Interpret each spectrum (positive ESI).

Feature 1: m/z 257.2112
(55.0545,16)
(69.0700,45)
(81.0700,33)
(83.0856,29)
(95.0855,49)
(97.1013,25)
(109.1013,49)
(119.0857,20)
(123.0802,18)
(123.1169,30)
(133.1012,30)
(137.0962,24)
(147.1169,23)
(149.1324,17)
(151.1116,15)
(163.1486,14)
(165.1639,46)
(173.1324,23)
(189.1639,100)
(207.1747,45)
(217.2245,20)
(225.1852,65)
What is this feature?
Likely formula C15H28O3 ([M+H]+, ion C15H29O3+). (p = 0.94). Retention time: 23.5 min.
Peak formulas, by exact mass: 55.0545 C4H7+ | 69.0700 C5H9+ (loss of C10H20O3) | 81.0700 C6H9+ (loss of C9H20O3) | 83.0856 C6H11+ (loss of C9H18O3) | 95.0855 C7H11+ (loss of C8H18O3) | 97.1013 C7H13+ (loss of C8H16O3) | 109.1013 C8H13+ (loss of C7H16O3) | 119.0857 C9H11+ (loss of C6H18O3) | 123.0802 C8H11O+ (loss of C7H18O2) | 123.1169 C9H15+ (loss of C6H14O3) | 133.1012 C10H13+ (loss of C5H16O3) | 137.0962 C9H13O+ (loss of C6H16O2) | 163.1486 C12H19+ (loss of C3H10O3) | 165.1639 C12H21+ (loss of C3H8O3) | 173.1324 C13H17+ (loss of C2H12O3) | 189.1639 C14H21+ (loss of CH8O3) | 207.1747 C14H23O+ (loss of CH6O2) | 225.1852 C14H25O2+ (loss of CH4O)

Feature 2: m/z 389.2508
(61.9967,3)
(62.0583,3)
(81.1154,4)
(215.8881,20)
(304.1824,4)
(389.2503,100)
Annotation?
Unassigned. Retention time: 24.3 min.

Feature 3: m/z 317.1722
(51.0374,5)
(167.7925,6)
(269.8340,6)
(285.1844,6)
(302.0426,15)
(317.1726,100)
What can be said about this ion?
No annotation. Retention time: 23.1 min.

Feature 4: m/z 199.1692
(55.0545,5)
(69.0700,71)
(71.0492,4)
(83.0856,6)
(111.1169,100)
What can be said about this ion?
Ion formula C12H23O2+; adduct and structure open. (p = 1.00). Retention time: 23.3 min.
Structure candidates for C12H24O3 [M+H-H2O]+, most likely first: 0.16 CC(C)C(=O)OCC(C)(C)C(O)C(C)C | 0.84 other
Peak formulas, by exact mass: 55.0545 C4H7+ (loss of C8H16O2) | 69.0700 C5H9+ (loss of C7H14O2) | 71.0492 C4H7O+ (loss of C8H16O) | 83.0856 C6H11+ (loss of C6H12O2) | 111.1169 C8H15+ (loss of C4H8O2)

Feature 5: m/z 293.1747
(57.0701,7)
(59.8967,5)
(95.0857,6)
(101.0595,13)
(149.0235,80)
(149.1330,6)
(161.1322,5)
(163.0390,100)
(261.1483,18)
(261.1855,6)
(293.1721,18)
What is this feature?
Likely formula C17H24O4 ([M+H]+, ion C17H25O4+). (p = 0.99). Retention time: 23.1 min.
Structure candidates for C17H24O4 [M+H]+, most likely first: 0.30 CCCCCCCCOC(=O)c1ccccc1C(=O)OC | 0.70 other
Peak formulas, by exact mass: 57.0701 C4H9+ | 95.0857 C7H11+ (loss of C10H14O4) | 101.0595 C5H9O2+ (loss of C12H16O2) | 149.0235 C8H5O3+ (loss of C9H20O) | 149.1330 C11H17+ (loss of C6H8O4) | 161.1322 C12H17+ (loss of C5H8O4) | 163.0390 C9H7O3+ (loss of C8H18O) | 261.1483 C16H21O3+ (loss of CH4O) | 293.1721 C17H25O4+ (precursor)

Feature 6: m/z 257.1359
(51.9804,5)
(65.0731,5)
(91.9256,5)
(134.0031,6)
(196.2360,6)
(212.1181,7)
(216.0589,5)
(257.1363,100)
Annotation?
Unknown. Retention time: 24.4 min.

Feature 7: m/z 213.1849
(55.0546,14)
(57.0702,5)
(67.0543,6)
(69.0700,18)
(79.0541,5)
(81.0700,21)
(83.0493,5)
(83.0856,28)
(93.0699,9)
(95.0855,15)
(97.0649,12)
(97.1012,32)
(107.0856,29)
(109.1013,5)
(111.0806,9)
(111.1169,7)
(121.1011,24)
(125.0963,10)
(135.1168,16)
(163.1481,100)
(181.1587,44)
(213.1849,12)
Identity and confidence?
Ion formula C13H25O2+; adduct and structure open. (p = 1.00). Retention time: 23.1 min.
Structure candidates for C13H26O3 [M+H-H2O]+, most likely first: 0.07 methyl 5-hydroxydodecanoate, CCCCCCCC(O)CCCC(=O)OC | 0.05 methyl 10-hydroxydodecanoate, CCC(O)CCCCCCCCC(=O)OC | 0.03 methyl 4-hydroxydodecanoate, CCCCCCCCC(O)CCC(=O)OC | 0.85 other
Peak formulas, by exact mass: 55.0546 C4H7+ (loss of C9H18O2) | 57.0702 C4H9+ (loss of C9H16O2) | 67.0543 C5H7+ (loss of C8H18O2) | 69.0700 C5H9+ (loss of C8H16O2) | 79.0541 C6H7+ (loss of C7H18O2) | 81.0700 C6H9+ (loss of C7H16O2) | 83.0493 C5H7O+ (loss of C8H18O) | 83.0856 C6H11+ (loss of C7H14O2) | 93.0699 C7H9+ (loss of C6H16O2) | 95.0855 C7H11+ (loss of C6H14O2) | 97.0649 C6H9O+ (loss of C7H16O) | 97.1012 C7H13+ (loss of C6H12O2) | 107.0856 C8H11+ (loss of C5H14O2) | 109.1013 C8H13+ (loss of C5H12O2) | 111.0806 C7H11O+ (loss of C6H14O) | 111.1169 C8H15+ (loss of C5H10O2) | 125.0963 C8H13O+ (loss of C5H12O) | 135.1168 C10H15+ (loss of C3H10O2) | 163.1481 C12H19+ (loss of CH6O2) | 181.1587 C12H21O+ (loss of CH4O) | 213.1849 C13H25O2+ (precursor)

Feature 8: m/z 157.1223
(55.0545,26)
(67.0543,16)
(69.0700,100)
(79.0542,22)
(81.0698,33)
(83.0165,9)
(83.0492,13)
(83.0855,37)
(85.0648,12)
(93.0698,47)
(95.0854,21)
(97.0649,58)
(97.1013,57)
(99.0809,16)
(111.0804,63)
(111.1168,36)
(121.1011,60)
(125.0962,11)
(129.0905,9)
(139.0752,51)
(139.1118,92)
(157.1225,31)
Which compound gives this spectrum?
Likely formula C9H16O2 ([M+H]+, ion C9H17O2+). (p = 0.94). Retention time: 23.1 min.
Structure candidates for C9H16O2 [M+H]+, most likely first: 0.03 Hept-trans-2-en-1-yl acetate, CCCCC=CCOC(C)=O | 0.03 hex-2-en-1-yl propanoate, CCCC=CCOC(=O)CC | 0.03 Delta-nonalactone, CCCCC1CCCC(=O)O1 | 0.03 Allyl hexanoate, C=CCOC(=O)CCCCC | 0.88 other
Peak formulas, by exact mass: 55.0545 C4H7+ (loss of C5H10O2) | 67.0543 C5H7+ (loss of C4H10O2) | 69.0700 C5H9+ (loss of C4H8O2) | 79.0542 C6H7+ (loss of C3H10O2) | 81.0698 C6H9+ (loss of C3H8O2) | 83.0492 C5H7O+ (loss of C4H10O) | 83.0855 C6H11+ (loss of C3H6O2) | 85.0648 C5H9O+ (loss of C4H8O) | 93.0698 C7H9+ (loss of C2H8O2) | 95.0854 C7H11+ (loss of C2H6O2) | 97.0649 C6H9O+ (loss of C3H8O) | 97.1013 C7H13+ (loss of C2H4O2) | 99.0809 C6H11O+ (loss of C3H6O) | 111.0804 C7H11O+ (loss of C2H6O) | 111.1168 C8H15+ (loss of CH2O2) | 121.1011 C9H13+ (loss of 2 H2O) | 125.0962 C8H13O+ (loss of CH4O) | 129.0905 C7H13O2+ (loss of C2H4) | 139.1118 C9H15O+ (loss of H2O) | 157.1225 C9H17O2+ (precursor)

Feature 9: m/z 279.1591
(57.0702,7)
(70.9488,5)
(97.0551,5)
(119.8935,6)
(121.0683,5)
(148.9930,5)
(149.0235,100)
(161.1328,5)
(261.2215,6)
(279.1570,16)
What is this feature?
Likely formula C16H22O4 ([M+H]+, ion C16H23O4+). Class: Benzene and substituted derivatives. (p = 0.97). Retention time: 23.8 min.
Structure candidates for C16H22O4 [M+H]+, most likely first: 0.47 Dibutyl phthalate, CCCCOC(=O)c1ccccc1C(=O)OCCCC | 0.08 Diisobutyl phthalate, CC(C)COC(=O)c1ccccc1C(=O)OCC(C)C | 0.04 Octyl hydrogen phthalate, CCCCCCCCOC(=O)c1ccccc1C(=O)O | 0.41 other
Peak formulas, by exact mass: 57.0702 C4H9+ | 149.0235 C8H5O3+ (loss of C8H18O) | 161.1328 C12H17+ (loss of C4H6O4) | 279.1570 C16H23O4+ (precursor)

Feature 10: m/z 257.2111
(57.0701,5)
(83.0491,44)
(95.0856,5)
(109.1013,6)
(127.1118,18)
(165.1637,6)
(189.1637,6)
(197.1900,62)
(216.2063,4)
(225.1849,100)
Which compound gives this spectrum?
Ion formula C15H29O3+; adduct and structure open. Class: Fatty Acyls. (p = 1.00). Retention time: 23.1 min.
Peak formulas, by exact mass: 57.0701 C4H9+ | 83.0491 C5H7O+ (loss of C10H22O2) | 95.0856 C7H11+ (loss of C8H18O3) | 109.1013 C8H13+ (loss of C7H16O3) | 127.1118 C8H15O+ (loss of C7H14O2) | 165.1637 C12H21+ (loss of C3H8O3) | 189.1637 C14H21+ (loss of CH8O3) | 197.1900 C13H25O+ (loss of C2H4O2) | 225.1849 C14H25O2+ (loss of CH4O)

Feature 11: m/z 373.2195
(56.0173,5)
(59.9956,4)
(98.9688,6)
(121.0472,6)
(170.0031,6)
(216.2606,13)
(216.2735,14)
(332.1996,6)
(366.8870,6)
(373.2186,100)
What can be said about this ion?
No annotation. Retention time: 24.0 min.

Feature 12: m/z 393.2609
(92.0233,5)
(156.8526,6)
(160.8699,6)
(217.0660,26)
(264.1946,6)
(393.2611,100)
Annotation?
Not annotated. Retention time: 23.8 min.

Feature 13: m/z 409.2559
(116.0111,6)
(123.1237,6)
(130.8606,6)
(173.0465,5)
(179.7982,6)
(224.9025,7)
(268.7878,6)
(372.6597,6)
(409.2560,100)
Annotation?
Unknown. Retention time: 23.7 min.

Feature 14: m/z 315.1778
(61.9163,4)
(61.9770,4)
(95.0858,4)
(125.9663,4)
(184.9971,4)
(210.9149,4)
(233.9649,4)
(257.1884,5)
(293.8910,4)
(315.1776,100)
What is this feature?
Unassigned. Retention time: 24.3 min.

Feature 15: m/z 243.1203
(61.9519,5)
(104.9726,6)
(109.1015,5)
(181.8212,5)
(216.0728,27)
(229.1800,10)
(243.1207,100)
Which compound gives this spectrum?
No confident match or formula. Retention time: 24.0 min.

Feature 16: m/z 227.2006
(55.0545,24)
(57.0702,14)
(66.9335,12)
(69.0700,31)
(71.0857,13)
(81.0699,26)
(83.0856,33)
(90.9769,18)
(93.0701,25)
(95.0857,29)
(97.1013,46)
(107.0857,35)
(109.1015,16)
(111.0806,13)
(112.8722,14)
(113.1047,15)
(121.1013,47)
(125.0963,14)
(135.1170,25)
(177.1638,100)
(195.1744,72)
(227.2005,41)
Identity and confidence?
Ion formula C14H27O2+; adduct and structure open. (p = 1.00). Retention time: 23.0 min.
Peak formulas, by exact mass: 55.0545 C4H7+ (loss of C10H20O2) | 57.0702 C4H9+ (loss of C10H18O2) | 69.0700 C5H9+ (loss of C9H18O2) | 71.0857 C5H11+ (loss of C9H16O2) | 81.0699 C6H9+ (loss of C8H18O2) | 83.0856 C6H11+ (loss of C8H16O2) | 93.0701 C7H9+ (loss of C7H18O2) | 95.0857 C7H11+ (loss of C7H16O2) | 97.1013 C7H13+ (loss of C7H14O2) | 107.0857 C8H11+ (loss of C6H16O2) | 109.1015 C8H13+ (loss of C6H14O2) | 111.0806 C7H11O+ (loss of C7H16O) | 121.1013 C9H13+ (loss of C5H14O2) | 125.0963 C8H13O+ (loss of C6H14O) | 177.1638 C13H21+ (loss of CH6O2) | 195.1744 C13H23O+ (loss of CH4O) | 227.2005 C14H27O2+ (precursor)

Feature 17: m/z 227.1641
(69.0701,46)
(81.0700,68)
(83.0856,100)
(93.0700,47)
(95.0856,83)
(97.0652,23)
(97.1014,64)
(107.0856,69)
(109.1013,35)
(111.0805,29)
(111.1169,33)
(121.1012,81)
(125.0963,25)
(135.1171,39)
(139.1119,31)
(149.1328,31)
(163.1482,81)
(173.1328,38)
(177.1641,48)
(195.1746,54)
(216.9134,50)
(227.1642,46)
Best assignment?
Ion formula C13H23O3+; adduct and structure open. (p = 1.00). Retention time: 22.6 min.
Peak formulas, by exact mass: 69.0701 C5H9+ (loss of C8H14O3) | 81.0700 C6H9+ (loss of C7H14O3) | 83.0856 C6H11+ (loss of C7H12O3) | 93.0700 C7H9+ (loss of C6H14O3) | 95.0856 C7H11+ (loss of C6H12O3) | 97.0652 C6H9O+ (loss of C7H14O2) | 97.1014 C7H13+ (loss of C6H10O3) | 107.0856 C8H11+ (loss of C5H12O3) | 109.1013 C8H13+ (loss of C5H10O3) | 111.0805 C7H11O+ (loss of C6H12O2) | 111.1169 C8H15+ (loss of C5H8O3) | 121.1012 C9H13+ (loss of C4H10O3) | 125.0963 C8H13O+ (loss of C5H10O2) | 135.1171 C10H15+ (loss of C3H8O3) | 139.1119 C9H15O+ (loss of C4H8O2) | 149.1328 C11H17+ (loss of C2H6O3) | 163.1482 C12H19+ (loss of CH2O2 + H2O) | 173.1328 C13H17+ (loss of 3 H2O) | 227.1642 C13H23O3+ (precursor)

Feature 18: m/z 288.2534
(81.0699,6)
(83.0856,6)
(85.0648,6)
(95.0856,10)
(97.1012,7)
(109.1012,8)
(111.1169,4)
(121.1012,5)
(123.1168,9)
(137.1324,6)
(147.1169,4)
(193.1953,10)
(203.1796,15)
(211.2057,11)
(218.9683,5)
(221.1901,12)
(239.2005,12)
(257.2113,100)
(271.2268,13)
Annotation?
Ion formula C16H34NO3+; adduct and structure open. Class: Fatty Acyls. (p = 1.00). Retention time: 23.0 min.
Peak formulas, by exact mass: 81.0699 C6H9+ | 83.0856 C6H11+ | 85.0648 C5H9O+ | 95.0856 C7H11+ (loss of C9H23NO3) | 97.1012 C7H13+ (loss of C9H21NO3) | 109.1012 C8H13+ (loss of C8H21NO3) | 111.1169 C8H15+ (loss of C8H19NO3) | 121.1012 C9H13+ (loss of C7H21NO3) | 123.1168 C9H15+ (loss of C7H19NO3) | 137.1324 C10H17+ (loss of C6H17NO3) | 147.1169 C11H15+ (loss of C5H19NO3) | 193.1953 C14H25+ (loss of C2H9NO3) | 203.1796 C15H23+ (loss of CH11NO3) | 211.2057 C14H27O+ (loss of C2H7NO2) | 221.1901 C15H25O+ (loss of CH9NO2) | 239.2005 C15H27O2+ (loss of CH7NO) | 257.2113 C15H29O3+ (loss of CH5N) | 271.2268 C16H31O3+ (loss of NH3)

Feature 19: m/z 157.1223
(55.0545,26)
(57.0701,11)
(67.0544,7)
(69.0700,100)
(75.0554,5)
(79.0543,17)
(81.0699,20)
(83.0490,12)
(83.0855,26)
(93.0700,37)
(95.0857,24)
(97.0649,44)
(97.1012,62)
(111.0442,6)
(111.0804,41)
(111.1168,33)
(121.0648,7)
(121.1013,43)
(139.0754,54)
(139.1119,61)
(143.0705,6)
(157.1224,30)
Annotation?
Likely formula C9H16O2 ([M+H]+, ion C9H17O2+). (p = 0.95). Retention time: 22.7 min.
Structure candidates for C9H16O2 [M+H]+, most likely first: 0.04 Hept-trans-2-en-1-yl acetate, CCCCC=CCOC(C)=O | 0.04 hex-2-en-1-yl propanoate, CCCC=CCOC(=O)CC | 0.04 Delta-nonalactone, CCCCC1CCCC(=O)O1 | 0.03 Allyl hexanoate, C=CCOC(=O)CCCCC | 0.85 other
Peak formulas, by exact mass: 55.0545 C4H7+ (loss of C5H10O2) | 57.0701 C4H9+ (loss of C5H8O2) | 67.0544 C5H7+ (loss of C4H10O2) | 69.0700 C5H9+ (loss of C4H8O2) | 79.0543 C6H7+ (loss of C3H10O2) | 81.0699 C6H9+ (loss of C3H8O2) | 83.0490 C5H7O+ (loss of C4H10O) | 83.0855 C6H11+ (loss of C3H6O2) | 93.0700 C7H9+ (loss of C2H8O2) | 95.0857 C7H11+ (loss of C2H6O2) | 97.0649 C6H9O+ (loss of C3H8O) | 97.1012 C7H13+ (loss of C2H4O2) | 111.0804 C7H11O+ (loss of C2H6O) | 111.1168 C8H15+ (loss of CH2O2) | 121.1013 C9H13+ (loss of 2 H2O) | 139.1119 C9H15O+ (loss of H2O) | 157.1224 C9H17O2+ (precursor)

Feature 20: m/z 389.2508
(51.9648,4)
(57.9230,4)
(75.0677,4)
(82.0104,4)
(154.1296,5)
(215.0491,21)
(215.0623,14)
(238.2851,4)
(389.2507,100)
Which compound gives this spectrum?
Unassigned. Retention time: 24.6 min.

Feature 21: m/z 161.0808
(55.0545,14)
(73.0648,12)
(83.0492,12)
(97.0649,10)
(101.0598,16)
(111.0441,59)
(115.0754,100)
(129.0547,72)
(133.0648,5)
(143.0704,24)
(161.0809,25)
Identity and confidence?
Ion formula C7H13O4+; adduct and structure open. (p = 1.00). Retention time: 22.8 min.
Peak formulas, by exact mass: 55.0545 C4H7+ (loss of C3H6O4) | 73.0648 C4H9O+ (loss of C3H4O3) | 83.0492 C5H7O+ (loss of C2H6O3) | 97.0649 C6H9O+ (loss of CH2O2 + H2O) | 101.0598 C5H9O2+ (loss of C2H4O2) | 111.0441 C6H7O2+ (loss of CH6O2) | 115.0754 C6H11O2+ (loss of CH2O2) | 129.0547 C6H9O3+ (loss of CH4O) | 143.0704 C7H11O3+ (loss of H2O) | 161.0809 C7H13O4+ (precursor)

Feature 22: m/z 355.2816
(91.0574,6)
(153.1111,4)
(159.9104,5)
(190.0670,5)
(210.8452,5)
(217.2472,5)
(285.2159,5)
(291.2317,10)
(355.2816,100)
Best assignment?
Not annotated. Retention time: 23.2 min.

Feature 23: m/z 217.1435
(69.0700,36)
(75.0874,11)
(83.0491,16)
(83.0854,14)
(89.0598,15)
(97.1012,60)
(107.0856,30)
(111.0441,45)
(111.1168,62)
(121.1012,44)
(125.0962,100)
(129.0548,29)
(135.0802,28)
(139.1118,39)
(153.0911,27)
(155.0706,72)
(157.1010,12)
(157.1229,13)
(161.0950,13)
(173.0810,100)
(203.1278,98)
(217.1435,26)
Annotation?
Likely formula C11H20O4 ([M+H]+, ion C11H21O4+). (p = 0.95). Retention time: 22.8 min.
Peak formulas, by exact mass: 69.0700 C5H9+ (loss of C6H12O4) | 83.0491 C5H7O+ (loss of C6H14O3) | 83.0854 C6H11+ (loss of C5H10O4) | 89.0598 C4H9O2+ (loss of C7H12O2) | 97.1012 C7H13+ (loss of C4H8O4) | 107.0856 C8H11+ (loss of C3H10O4) | 111.0441 C6H7O2+ (loss of C5H14O2) | 111.1168 C8H15+ (loss of C3H6O4) | 121.1012 C9H13+ (loss of C2H8O4) | 125.0962 C8H13O+ (loss of C3H8O3) | 129.0548 C6H9O3+ (loss of C5H12O) | 135.0802 C9H11O+ (loss of C2H10O3) | 139.1118 C9H15O+ (loss of C2H6O3) | 153.0911 C9H13O2+ (loss of C2H8O2) | 155.0706 C8H11O3+ (loss of C3H10O) | 157.1229 C9H17O2+ (loss of C2H4O2) | 173.0810 C8H13O4+ (loss of C3H8) | 203.1278 C10H19O4+ (loss of CH2) | 217.1435 C11H21O4+ (precursor)

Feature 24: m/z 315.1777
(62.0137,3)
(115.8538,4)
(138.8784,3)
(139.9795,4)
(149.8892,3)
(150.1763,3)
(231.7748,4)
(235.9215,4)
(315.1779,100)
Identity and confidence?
Unknown. Retention time: 24.0 min.

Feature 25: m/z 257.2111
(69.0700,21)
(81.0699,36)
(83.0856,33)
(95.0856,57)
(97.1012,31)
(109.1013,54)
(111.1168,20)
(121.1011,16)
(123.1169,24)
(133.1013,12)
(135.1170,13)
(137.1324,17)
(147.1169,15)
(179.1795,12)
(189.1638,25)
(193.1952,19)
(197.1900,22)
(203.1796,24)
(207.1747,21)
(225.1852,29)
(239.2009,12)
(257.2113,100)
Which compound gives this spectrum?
Likely formula C15H28O3 ([M+H]+, ion C15H29O3+). (p = 0.94). Retention time: 22.8 min.
Peak formulas, by exact mass: 69.0700 C5H9+ (loss of C10H20O3) | 81.0699 C6H9+ (loss of C9H20O3) | 83.0856 C6H11+ (loss of C9H18O3) | 95.0856 C7H11+ (loss of C8H18O3) | 97.1012 C7H13+ (loss of C8H16O3) | 109.1013 C8H13+ (loss of C7H16O3) | 111.1168 C8H15+ (loss of C7H14O3) | 121.1011 C9H13+ (loss of C6H16O3) | 123.1169 C9H15+ (loss of C6H14O3) | 133.1013 C10H13+ (loss of C5H16O3) | 135.1170 C10H15+ (loss of C5H14O3) | 137.1324 C10H17+ (loss of C5H12O3) | 179.1795 C13H23+ (loss of C2H6O3) | 189.1638 C14H21+ (loss of CH8O3) | 193.1952 C14H25+ (loss of CH2O2 + H2O) | 197.1900 C13H25O+ (loss of C2H4O2) | 203.1796 C15H23+ (loss of 3 H2O) | 207.1747 C14H23O+ (loss of CH6O2) | 225.1852 C14H25O2+ (loss of CH4O) | 239.2009 C15H27O2+ (loss of H2O) | 257.2113 C15H29O3+ (precursor)

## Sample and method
Source given for the study: environmental samples
Sample metadata: material: marine dissolved organic matter, PPL extract; method: laboratory 24; extract: PPL solid-phase extraction
Dataset: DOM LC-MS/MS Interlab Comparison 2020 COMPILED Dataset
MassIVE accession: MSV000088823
